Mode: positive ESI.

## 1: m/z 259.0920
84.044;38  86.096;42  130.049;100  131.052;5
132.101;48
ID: Composition C10H15N2O6+; not identified further. Class: Carboxylic acids and derivatives. Estimated probability 1.00. Elutes at 0.4 min.
Peak formulas, by exact mass: 130.049 C5H8NO3+ loss of C5H7NO3; 86.096 C5H12N+ loss of C5H3NO6; 84.044 C4H6NO+ loss of C6H9NO5

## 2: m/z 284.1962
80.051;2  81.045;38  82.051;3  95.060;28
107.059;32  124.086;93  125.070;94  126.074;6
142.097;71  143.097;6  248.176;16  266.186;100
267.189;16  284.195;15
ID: Composition C14H26N3O3+; not identified further. Estimated probability 1.00. Elutes at 0.9 min.
Peak formulas, by exact mass: 284.195 precursor; 266.186 C14H24N3O2+ loss of H2O; 248.176 C14H22N3O+ loss of 2 H2O; 142.097 C6H12N3O+ loss of C8H14O2; 125.070 C6H9N2O+ loss of C8H17NO2; 124.086 C6H10N3+ loss of C8H16O3; 107.059 C6H7N2+ loss of C8H19NO3; 95.060 C5H7N2+ loss of C9H19NO3; 81.045 C4H5N2+

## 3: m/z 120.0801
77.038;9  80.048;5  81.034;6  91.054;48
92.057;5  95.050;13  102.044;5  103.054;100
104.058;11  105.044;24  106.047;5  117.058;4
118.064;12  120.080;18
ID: Composition C8H10N+; not identified further. Estimated probability 1.00. Elutes at 0.5 min.
Peak formulas, by exact mass: 120.080 precursor; 103.054 C8H7+ loss of NH3; 91.054 C7H7+ loss of CH3N; 80.048 C5H6N+ loss of C3H4; 77.038 C6H5+ loss of C2H5N

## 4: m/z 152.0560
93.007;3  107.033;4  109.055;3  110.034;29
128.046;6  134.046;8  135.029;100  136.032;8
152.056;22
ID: Putatively guanine (C5H5N5O, [M+H]+): Nc1nc(O)c2[nH]cnc2n1. Elutes at 0.4 min.
Peak formulas, by exact mass: 152.056 precursor; 135.029 C5H3N4O+ loss of NH3; 134.046 C5H4N5+ loss of H2O; 110.034 C4H4N3O+ loss of CH2N2

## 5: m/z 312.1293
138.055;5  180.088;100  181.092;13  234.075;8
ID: Likely formula C12H17N5O5 ([M+H]+, ion C12H18N5O5+). Class: Purine nucleosides. Estimated probability 0.91. Elutes at 0.7 min.
Possible structures for C12H17N5O5 [M+H]+ (probability): N2,N2-Dimethylguanosine, CN(C)c1nc2c(ncn2C2OC(CO)C(O)C2O)c(=O)[nH]1, p=30%; other, p=70%
Peak formulas, by exact mass: 180.088 C7H10N5O+ loss of C5H8O4; 138.055 C7H8NO2+ loss of C5H10N4O3

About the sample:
Source given for the study: food metagenome
Instrument: maXis
Extract: ethanol-water (19:1)
Method: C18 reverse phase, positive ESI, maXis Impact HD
Project: GFOP - Food - Italy - Italy plate2
Tags: food, Italy
MassIVE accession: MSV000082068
